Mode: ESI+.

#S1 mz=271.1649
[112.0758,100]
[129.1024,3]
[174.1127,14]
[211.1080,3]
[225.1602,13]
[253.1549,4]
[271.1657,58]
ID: Fragments: 225.1602 C12H21N2O2+, 174.1127 C8H16NO3+, 112.0758 C6H10NO+. Ion C13H23N2O4+, likely [M+H]+ of C13H22N2O4; structure open. Elutes at 1.5 min.

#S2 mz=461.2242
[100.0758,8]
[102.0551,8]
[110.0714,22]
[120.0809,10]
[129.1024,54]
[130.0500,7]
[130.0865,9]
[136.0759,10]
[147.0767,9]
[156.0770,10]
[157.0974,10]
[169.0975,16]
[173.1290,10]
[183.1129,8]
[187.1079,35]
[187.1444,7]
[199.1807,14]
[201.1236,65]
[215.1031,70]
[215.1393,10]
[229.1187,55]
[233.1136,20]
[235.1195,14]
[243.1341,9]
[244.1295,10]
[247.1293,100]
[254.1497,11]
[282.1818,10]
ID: Fragment formulas: 247.1293 C10H19N2O5+, 215.1031 C9H15N2O4+. Ion C19H33N4O9+, likely [M+H]+ of C19H32N4O9; structure open. Elutes at 1.5 min.

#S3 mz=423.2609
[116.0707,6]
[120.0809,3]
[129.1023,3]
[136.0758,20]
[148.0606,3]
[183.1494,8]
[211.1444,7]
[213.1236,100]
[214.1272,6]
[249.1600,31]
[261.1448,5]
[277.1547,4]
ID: Fragment formulas: 249.1600 C14H21N2O2+, 213.1236 C10H17N2O3+. Ion C21H35N4O5+, likely [M+H]+ of C21H34N4O5; structure open. Class: Polypeptides. Elutes at 1.5 min.
Chance of each structure for C21H34N4O5 [M+H]+: 0.07 CCC(C)C(NC(=O)C1CCCN1)C(=O)N1CCCC1C(=O)N1CCCC1C(=O)O (in silico); 0.05 CC(C)CC(NC(=O)C1CCCN1)C(=O)N1CCCC1C(=O)N1CCCC1C(=O)O (in silico); 0.88 none of these

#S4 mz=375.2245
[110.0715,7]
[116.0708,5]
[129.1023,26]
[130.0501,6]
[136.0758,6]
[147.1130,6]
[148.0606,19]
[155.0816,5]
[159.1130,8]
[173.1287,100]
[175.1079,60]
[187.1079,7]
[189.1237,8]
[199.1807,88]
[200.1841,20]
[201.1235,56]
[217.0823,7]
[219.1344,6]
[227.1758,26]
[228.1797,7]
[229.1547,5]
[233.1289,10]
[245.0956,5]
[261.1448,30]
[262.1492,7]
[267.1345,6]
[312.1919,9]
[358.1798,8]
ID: Peaks explained: 201.1235 C9H17N2O3+, 199.1807 C11H23N2O+, 175.1079 C7H15N2O3+, 173.1287 C8H17N2O2+. Ion C16H31N4O6+, likely [M+H]+ of C16H30N4O6; structure open. Elutes at 1.4 min.

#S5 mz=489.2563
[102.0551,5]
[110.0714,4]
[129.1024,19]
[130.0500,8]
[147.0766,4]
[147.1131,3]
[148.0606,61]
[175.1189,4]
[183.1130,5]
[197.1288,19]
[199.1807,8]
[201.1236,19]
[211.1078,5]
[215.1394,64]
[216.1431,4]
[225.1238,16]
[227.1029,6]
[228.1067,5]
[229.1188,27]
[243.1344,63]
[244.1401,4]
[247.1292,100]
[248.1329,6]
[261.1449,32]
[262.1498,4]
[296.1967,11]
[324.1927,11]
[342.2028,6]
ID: Assigned ions: 247.1292 C10H19N2O5+, 215.1394 C10H19N2O3+. Ion C21H37N4O9+, likely [M+H]+ of C21H36N4O9; structure open. Elutes at 1.4 min.

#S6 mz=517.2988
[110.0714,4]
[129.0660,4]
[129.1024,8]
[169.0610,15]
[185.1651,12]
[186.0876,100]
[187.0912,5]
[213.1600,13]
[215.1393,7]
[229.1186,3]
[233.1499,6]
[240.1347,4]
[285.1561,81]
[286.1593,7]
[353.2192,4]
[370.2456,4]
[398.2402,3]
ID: Ion C22H41N6O8+, likely [M+H]+ of C22H40N6O8; structure open. Elutes at 1.3 min.

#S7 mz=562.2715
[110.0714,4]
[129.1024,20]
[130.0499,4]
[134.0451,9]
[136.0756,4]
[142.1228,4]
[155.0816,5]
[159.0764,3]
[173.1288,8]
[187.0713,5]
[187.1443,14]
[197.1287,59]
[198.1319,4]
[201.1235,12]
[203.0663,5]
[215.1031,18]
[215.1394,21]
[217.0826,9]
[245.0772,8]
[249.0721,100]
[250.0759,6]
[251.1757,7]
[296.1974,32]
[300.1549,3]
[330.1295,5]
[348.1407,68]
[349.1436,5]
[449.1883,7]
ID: Fragment formulas: 348.1407 C13H22N3O8+, 296.1974 C15H26N3O3+, 249.0721 C8H13N2O7+, 215.1394 C10H19N2O3+, 215.1031 C9H15N2O4+, 197.1287 C10H17N2O2+. Ion C23H40N5O11+, likely [M+H]+ of C23H39N5O11; structure open. Elutes at 1.5 min.

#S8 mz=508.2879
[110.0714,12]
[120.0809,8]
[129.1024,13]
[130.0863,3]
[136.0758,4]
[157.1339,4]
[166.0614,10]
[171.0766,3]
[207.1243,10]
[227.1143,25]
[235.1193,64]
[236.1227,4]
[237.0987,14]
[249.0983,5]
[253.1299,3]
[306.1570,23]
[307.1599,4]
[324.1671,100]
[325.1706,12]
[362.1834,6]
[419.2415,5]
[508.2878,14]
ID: Fragments: 324.1671 C14H22N5O4+, 306.1570 C14H20N5O3+, 235.1193 C11H15N4O2+, 227.1143 C9H15N4O3+. Ion C23H38N7O6+, likely [M+H]+ of C23H37N7O6; structure open. Class: Polypeptides. Elutes at 1.4 min.
Chance of each structure for C23H37N7O6 [M+H]+: 0.18 CC(C)CC(NC(=O)C(C)N)C(=O)N1CCCC1C(=O)NC(Cc1c[nH]cn1)C(=O)NC(C)C(=O)O; 0.03 CCC(C)C(NC(=O)C(C)N)C(=O)N1CCCC1C(=O)NC(Cc1cnc[nH]1)C(=O)NC(C)C(=O)O (in silico); 0.79 none of these

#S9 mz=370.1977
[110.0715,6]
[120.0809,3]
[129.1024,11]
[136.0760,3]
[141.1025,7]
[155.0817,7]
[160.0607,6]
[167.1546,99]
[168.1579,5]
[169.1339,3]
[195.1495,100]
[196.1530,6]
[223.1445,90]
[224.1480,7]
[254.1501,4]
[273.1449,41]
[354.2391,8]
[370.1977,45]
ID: Ion C17H28N3O6+, likely [M+H]+ of C17H27N3O6; structure open. Elutes at 1.4 min.

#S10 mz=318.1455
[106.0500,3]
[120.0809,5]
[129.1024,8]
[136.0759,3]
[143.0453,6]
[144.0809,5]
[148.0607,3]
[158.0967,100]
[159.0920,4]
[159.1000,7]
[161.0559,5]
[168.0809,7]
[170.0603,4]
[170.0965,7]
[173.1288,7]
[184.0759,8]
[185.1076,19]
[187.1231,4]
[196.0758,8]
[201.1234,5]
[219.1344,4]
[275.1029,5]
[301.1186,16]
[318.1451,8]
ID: Fragments: 301.1186 C16H17N2O4+, 185.1076 C12H13N2+, 184.0759 C12H10NO+, 158.0967 C11H12N+. Ion C16H20N3O4+, likely [M+H]+ of C16H19N3O4; structure open. Elutes at 1.3 min.
Chance of each structure for C16H19N3O4 [M+H]+: 0.14 CC1NC(C(=O)NC(CO)C(=O)O)Cc2c1[nH]c1ccccc21 (in silico); 0.86 none of these

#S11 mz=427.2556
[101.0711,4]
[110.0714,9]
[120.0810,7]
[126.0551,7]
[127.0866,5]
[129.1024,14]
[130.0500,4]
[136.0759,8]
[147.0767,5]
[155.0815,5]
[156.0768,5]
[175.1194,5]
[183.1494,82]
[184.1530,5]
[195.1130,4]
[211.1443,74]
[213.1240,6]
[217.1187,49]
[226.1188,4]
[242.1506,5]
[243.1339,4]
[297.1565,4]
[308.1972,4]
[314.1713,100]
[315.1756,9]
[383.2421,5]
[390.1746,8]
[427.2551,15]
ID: Fragments: 314.1713 C14H24N3O5+, 217.1187 C9H17N2O4+, 211.1443 C11H19N2O2+, 183.1494 C10H19N2O+, 126.0551 C6H8NO2+, 110.0714 C5H8N3+. Ion C20H35N4O6+, likely [M+H]+ of C20H34N4O6; structure open. Elutes at 1.3 min.

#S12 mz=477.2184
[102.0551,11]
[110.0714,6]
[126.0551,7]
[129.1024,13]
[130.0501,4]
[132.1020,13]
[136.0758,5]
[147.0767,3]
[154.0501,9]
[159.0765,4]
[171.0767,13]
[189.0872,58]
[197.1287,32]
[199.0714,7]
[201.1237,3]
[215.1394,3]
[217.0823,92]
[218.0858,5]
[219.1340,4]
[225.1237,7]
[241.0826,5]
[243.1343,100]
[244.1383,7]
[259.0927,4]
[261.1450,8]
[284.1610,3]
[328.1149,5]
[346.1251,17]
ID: Fragments: 346.1251 C13H20N3O8+, 243.1343 C11H19N2O4+, 217.0823 C8H13N2O5+, 197.1287 C10H17N2O2+, 189.0872 C7H13N2O4+, 171.0767 C7H11N2O3+. Ion C19H33N4O10+, likely [M+H]+ of C19H32N4O10; structure open. Elutes at 1.4 min.

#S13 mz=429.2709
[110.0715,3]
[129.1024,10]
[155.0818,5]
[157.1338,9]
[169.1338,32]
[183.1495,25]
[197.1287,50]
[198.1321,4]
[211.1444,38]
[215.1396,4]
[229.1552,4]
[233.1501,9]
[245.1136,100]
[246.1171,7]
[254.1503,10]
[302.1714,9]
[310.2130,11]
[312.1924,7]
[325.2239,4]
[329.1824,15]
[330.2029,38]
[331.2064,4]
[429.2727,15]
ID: Main product ions: 330.2029 C15H28N3O5+, 245.1136 C10H17N2O5+, 211.1444 C11H19N2O2+, 197.1287 C10H17N2O2+. The ion is C20H37N4O6+. Elutes at 1.5 min.

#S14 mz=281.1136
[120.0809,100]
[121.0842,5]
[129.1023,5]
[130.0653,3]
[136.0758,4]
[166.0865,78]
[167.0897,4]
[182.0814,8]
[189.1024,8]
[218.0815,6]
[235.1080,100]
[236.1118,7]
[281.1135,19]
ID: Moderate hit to Asp-Phe, OC(=O)CC(N)C(O)=NC(Cc1ccccc1)C(=O)O; C13H16N2O5 as [M+H]+. The formula is firmer than the structure. Elutes at 1.3 min.

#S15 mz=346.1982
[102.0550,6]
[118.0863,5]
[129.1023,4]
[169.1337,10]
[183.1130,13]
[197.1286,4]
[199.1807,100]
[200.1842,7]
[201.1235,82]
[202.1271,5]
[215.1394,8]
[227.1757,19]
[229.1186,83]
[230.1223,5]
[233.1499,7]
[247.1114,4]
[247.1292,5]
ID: Assigned ions: 229.1186 C10H17N2O4+, 227.1757 C12H23N2O2+, 201.1235 C9H17N2O3+, 199.1807 C11H23N2O+, 183.1130 C9H15N2O2+, 169.1337 C9H17N2O+. Ion C15H28N3O6+, likely [M+H]+ of C15H27N3O6; structure open. Elutes at 1.3 min.
Chance of each structure for C15H27N3O6 [M+H]+: 0.10 Glu-Val-Val, CC(C)C(NC(=O)C(NC(=O)C(N)CCC(=O)O)C(C)C)C(=O)O; 0.05 Val-Glu-Val, CC(C)C(N)C(=O)NC(CCC(=O)O)C(=O)NC(C(=O)O)C(C)C; 0.85 none of these

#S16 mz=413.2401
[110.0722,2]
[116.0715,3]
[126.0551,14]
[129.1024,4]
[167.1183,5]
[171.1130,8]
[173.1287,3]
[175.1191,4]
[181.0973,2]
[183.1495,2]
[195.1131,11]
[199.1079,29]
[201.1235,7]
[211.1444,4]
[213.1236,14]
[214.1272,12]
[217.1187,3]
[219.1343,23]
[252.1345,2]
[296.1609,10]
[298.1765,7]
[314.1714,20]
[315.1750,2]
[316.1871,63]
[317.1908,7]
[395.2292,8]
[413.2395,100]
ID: Assigned ions: 316.1871 C14H26N3O5+, 314.1714 C14H24N3O5+, 219.1343 C9H19N2O4+, 213.1236 C10H17N2O3+, 199.1079 C9H15N2O3+, 126.0551 C6H8NO2+. Ion C19H33N4O6+, likely [M+H]+ of C19H32N4O6; structure open. Elutes at 1.4 min.
Chance of each structure for C19H32N4O6 [M+H]+: 0.20 CC(C)C(NC(=O)C(NC(=O)C1CCCN1C(=O)C1CCCN1)C(C)O)C(=O)O (in silico); 0.80 none of these

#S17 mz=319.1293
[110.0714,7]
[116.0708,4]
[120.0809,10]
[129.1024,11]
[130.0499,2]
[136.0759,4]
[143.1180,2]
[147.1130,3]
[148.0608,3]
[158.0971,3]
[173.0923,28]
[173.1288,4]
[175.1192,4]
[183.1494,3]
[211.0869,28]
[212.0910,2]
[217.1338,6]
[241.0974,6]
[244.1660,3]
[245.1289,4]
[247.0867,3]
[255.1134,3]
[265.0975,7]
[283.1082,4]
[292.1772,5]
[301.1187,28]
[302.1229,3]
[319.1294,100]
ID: Main product ions: 301.1187 C16H17N2O4+, 173.0923 C7H13N2O3+. Level 4: C16H18N2O5 | [M+H]+. Elutes at 1.5 min.

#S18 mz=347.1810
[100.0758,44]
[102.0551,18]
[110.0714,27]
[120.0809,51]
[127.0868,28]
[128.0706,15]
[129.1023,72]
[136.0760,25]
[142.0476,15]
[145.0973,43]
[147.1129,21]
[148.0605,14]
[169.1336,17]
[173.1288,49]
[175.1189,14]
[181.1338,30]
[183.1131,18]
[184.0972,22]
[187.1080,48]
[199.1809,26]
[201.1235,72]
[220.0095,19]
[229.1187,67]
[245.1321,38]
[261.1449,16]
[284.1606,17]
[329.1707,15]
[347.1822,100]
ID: Fragments: 229.1187 C10H17N2O4+, 201.1235 C9H17N2O3+, 173.1288 C8H17N2O2+. Ion formula probably C15H27N2O7+. Class: Carboxylic acids and derivatives. Elutes at 1.2 min.

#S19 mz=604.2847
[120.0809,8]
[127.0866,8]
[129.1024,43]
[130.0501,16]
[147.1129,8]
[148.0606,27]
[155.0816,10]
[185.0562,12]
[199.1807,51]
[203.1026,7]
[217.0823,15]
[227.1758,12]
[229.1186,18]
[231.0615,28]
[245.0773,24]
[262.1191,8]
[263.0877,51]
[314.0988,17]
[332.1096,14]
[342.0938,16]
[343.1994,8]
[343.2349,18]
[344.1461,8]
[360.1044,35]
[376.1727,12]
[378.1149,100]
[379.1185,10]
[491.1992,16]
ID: Assigned ions: 378.1149 C13H20N3O10+, 360.1044 C13H18N3O9+, 263.0877 C9H15N2O7+, 199.1807 C11H23N2O+. Ion C25H42N5O12+, likely [M+H]+ of C25H41N5O12; structure open. Elutes at 1.5 min.

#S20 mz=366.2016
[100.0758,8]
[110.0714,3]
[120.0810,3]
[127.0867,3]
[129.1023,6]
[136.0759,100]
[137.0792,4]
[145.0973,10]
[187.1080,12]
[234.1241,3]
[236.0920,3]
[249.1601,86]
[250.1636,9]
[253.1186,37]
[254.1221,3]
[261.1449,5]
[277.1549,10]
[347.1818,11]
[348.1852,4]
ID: Fragments: 253.1186 C12H17N2O4+, 249.1601 C14H21N2O2+. Ion C18H28N3O5+, likely [M+H]+ of C18H27N3O5; structure open. Elutes at 1.3 min.

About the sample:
Organism: Rhodococcus sp. OK270
Acquired on: Q Exactive
Medium: R2A
Strain: Rhodococcus sp. OK270
Material: culture supernatant
Method: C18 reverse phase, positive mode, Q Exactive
Extract: methanol-water (1:1)
Dataset: Populus trees 153 microbial isolates
Repository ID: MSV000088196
